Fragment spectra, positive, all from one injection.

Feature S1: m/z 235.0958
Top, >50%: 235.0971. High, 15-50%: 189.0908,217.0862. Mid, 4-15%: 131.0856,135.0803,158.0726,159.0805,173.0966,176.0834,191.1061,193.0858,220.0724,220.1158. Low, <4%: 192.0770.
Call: C13H15O4+; most likely C13H14O4 as [M+H]+. No structure assigned. Estimated probability 0.95. Retention time: 369 s.
Assigned peaks: 235.0971: C13H15O4+ precursor | 220.0724: C12H12O4+• | 217.0862: C13H13O3+ | 193.0858: C11H13O3+ | 191.1061: C12H15O2+ | 189.0908: C12H13O2+ | 176.0834: C11H12O2+• | 173.0966: C12H13O+ | 159.0805: C11H11O+ | 135.0803: C9H11O+ | 131.0856: C10H11+

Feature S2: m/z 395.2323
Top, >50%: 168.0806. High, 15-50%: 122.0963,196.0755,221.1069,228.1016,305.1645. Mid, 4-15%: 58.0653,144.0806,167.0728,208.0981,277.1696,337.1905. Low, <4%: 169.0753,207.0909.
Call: Ion formula C24H31N2O3+; adduct and structure open. Class: Ibogan-type alkaloids. Estimated probability 1.00. Retention time: 369 s.
Assigned peaks: 337.1905: C21H25N2O2+ | 305.1645: C20H21N2O+ | 277.1696: C19H21N2+ | 228.1016: C14H14NO2+ | 221.1069: C15H13N2+ | 196.0755: C13H10NO+ | 168.0806: C12H10N+ | 144.0806: C10H10N+ | 122.0963: C8H12N+ | 58.0653: C3H8N+

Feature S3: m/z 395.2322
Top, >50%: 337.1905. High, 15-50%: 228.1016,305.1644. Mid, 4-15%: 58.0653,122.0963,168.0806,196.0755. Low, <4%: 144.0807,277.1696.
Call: Ion formula C24H31N2O3+; adduct and structure open. Class: Ibogan-type alkaloids. Estimated probability 1.00. Retention time: 370 s.
Assigned peaks: 337.1905: C21H25N2O2+ | 305.1644: C20H21N2O+ | 228.1016: C14H14NO2+ | 196.0755: C13H10NO+ | 168.0806: C12H10N+ | 122.0963: C8H12N+ | 58.0653: C3H8N+

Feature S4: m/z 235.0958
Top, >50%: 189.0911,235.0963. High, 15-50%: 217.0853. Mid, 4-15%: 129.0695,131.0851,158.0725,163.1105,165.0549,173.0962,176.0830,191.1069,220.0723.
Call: C13H15O4+; most likely C13H14O4 as [M+H]+. No structure assigned. Estimated probability 0.94. Retention time: 370 s.
Assigned peaks: 235.0963: C13H15O4+ precursor | 220.0723: C12H12O4+• | 217.0853: C13H13O3+ | 191.1069: C12H15O2+ | 189.0911: C12H13O2+ | 176.0830: C11H12O2+• | 173.0962: C12H13O+ | 165.0549: C9H9O3+ | 131.0851: C10H11+ | 129.0695: C10H9+

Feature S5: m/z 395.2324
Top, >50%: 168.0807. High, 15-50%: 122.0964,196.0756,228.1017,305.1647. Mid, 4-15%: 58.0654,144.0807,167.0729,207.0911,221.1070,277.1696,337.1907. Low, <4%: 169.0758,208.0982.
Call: Ion formula C24H31N2O3+; adduct and structure open. Class: Ibogan-type alkaloids. Estimated probability 1.00. Retention time: 370 s.
Assigned peaks: 337.1907: C21H25N2O2+ | 305.1647: C20H21N2O+ | 277.1696: C19H21N2+ | 228.1017: C14H14NO2+ | 221.1070: C15H13N2+ | 207.0911: C14H11N2+ | 196.0756: C13H10NO+ | 168.0807: C12H10N+ | 144.0807: C10H10N+ | 122.0964: C8H12N+ | 58.0654: C3H8N+

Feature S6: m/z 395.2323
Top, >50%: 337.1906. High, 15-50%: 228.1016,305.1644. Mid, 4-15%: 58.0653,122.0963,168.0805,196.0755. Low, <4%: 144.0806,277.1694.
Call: Ion formula C24H31N2O3+; adduct and structure open. Class: Ibogan-type alkaloids. Estimated probability 1.00. Retention time: 371 s.
Assigned peaks: 337.1906: C21H25N2O2+ | 305.1644: C20H21N2O+ | 228.1016: C14H14NO2+ | 196.0755: C13H10NO+ | 168.0805: C12H10N+ | 122.0963: C8H12N+ | 58.0653: C3H8N+

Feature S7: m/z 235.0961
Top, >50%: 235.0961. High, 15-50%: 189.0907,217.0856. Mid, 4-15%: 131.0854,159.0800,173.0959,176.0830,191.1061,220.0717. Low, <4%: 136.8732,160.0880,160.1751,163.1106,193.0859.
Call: C13H15O4+; most likely C13H14O4 as [M+H]+. No structure assigned. Estimated probability 0.94. Retention time: 371 s.
Assigned peaks: 235.0961: C13H15O4+ precursor | 217.0856: C13H13O3+ | 193.0859: C11H13O3+ | 191.1061: C12H15O2+ | 189.0907: C12H13O2+ | 176.0830: C11H12O2+• | 173.0959: C12H13O+ | 159.0800: C11H11O+ | 131.0854: C10H11+

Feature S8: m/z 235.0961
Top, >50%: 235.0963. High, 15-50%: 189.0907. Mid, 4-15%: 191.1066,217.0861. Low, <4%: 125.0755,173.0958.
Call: C13H15O4+; most likely C13H14O4 as [M+H]+. No structure assigned. Estimated probability 0.78. Retention time: 372 s.
Assigned peaks: 235.0963: C13H15O4+ precursor | 217.0861: C13H13O3+ | 191.1066: C12H15O2+ | 189.0907: C12H13O2+ | 173.0958: C12H13O+

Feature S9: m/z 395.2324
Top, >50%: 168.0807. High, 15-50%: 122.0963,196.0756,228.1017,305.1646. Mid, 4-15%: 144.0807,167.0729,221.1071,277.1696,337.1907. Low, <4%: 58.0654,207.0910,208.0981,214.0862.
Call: Ion formula C24H31N2O3+; adduct and structure open. Class: Ibogan-type alkaloids. Estimated probability 1.00. Retention time: 372 s.
Assigned peaks: 337.1907: C21H25N2O2+ | 305.1646: C20H21N2O+ | 277.1696: C19H21N2+ | 228.1017: C14H14NO2+ | 221.1071: C15H13N2+ | 196.0756: C13H10NO+ | 168.0807: C12H10N+ | 144.0807: C10H10N+ | 122.0963: C8H12N+

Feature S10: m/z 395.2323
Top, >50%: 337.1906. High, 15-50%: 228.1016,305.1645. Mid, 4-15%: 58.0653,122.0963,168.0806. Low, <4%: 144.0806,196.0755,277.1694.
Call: Ion formula C24H31N2O3+; adduct and structure open. Class: Ibogan-type alkaloids. Estimated probability 1.00. Retention time: 373 s.
Assigned peaks: 337.1906: C21H25N2O2+ | 305.1645: C20H21N2O+ | 228.1016: C14H14NO2+ | 168.0806: C12H10N+ | 122.0963: C8H12N+ | 58.0653: C3H8N+

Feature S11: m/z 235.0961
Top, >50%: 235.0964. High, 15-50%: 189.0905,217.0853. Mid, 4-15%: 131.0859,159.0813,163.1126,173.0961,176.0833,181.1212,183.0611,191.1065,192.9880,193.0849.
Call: C13H15O4+; most likely C13H14O4 as [M+H]+. No structure assigned. Estimated probability 0.94. Retention time: 373 s.
Assigned peaks: 235.0964: C13H15O4+ precursor | 217.0853: C13H13O3+ | 193.0849: C11H13O3+ | 191.1065: C12H15O2+ | 189.0905: C12H13O2+ | 176.0833: C11H12O2+• | 173.0961: C12H13O+ | 163.1126: C11H15O+ | 159.0813: C11H11O+ | 131.0859: C10H11+

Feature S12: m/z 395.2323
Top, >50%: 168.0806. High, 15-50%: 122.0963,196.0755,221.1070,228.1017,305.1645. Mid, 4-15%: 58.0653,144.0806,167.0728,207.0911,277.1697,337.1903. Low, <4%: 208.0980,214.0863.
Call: Ion formula C24H31N2O3+; adduct and structure open. Class: Ibogan-type alkaloids. Estimated probability 1.00. Retention time: 374 s.
Assigned peaks: 337.1903: C21H25N2O2+ | 305.1645: C20H21N2O+ | 277.1697: C19H21N2+ | 228.1017: C14H14NO2+ | 221.1070: C15H13N2+ | 207.0911: C14H11N2+ | 196.0755: C13H10NO+ | 168.0806: C12H10N+ | 144.0806: C10H10N+ | 122.0963: C8H12N+ | 58.0653: C3H8N+

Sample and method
Preparation in this study: LC-accurate mass MS/MS in positive ESI mode with a PFP column; mixtures of compound standards.
Material: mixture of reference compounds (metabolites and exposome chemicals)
Method: positive ESI, PFP column
Run type: standard
Title: 2022 CASMI Contest - Raw Data
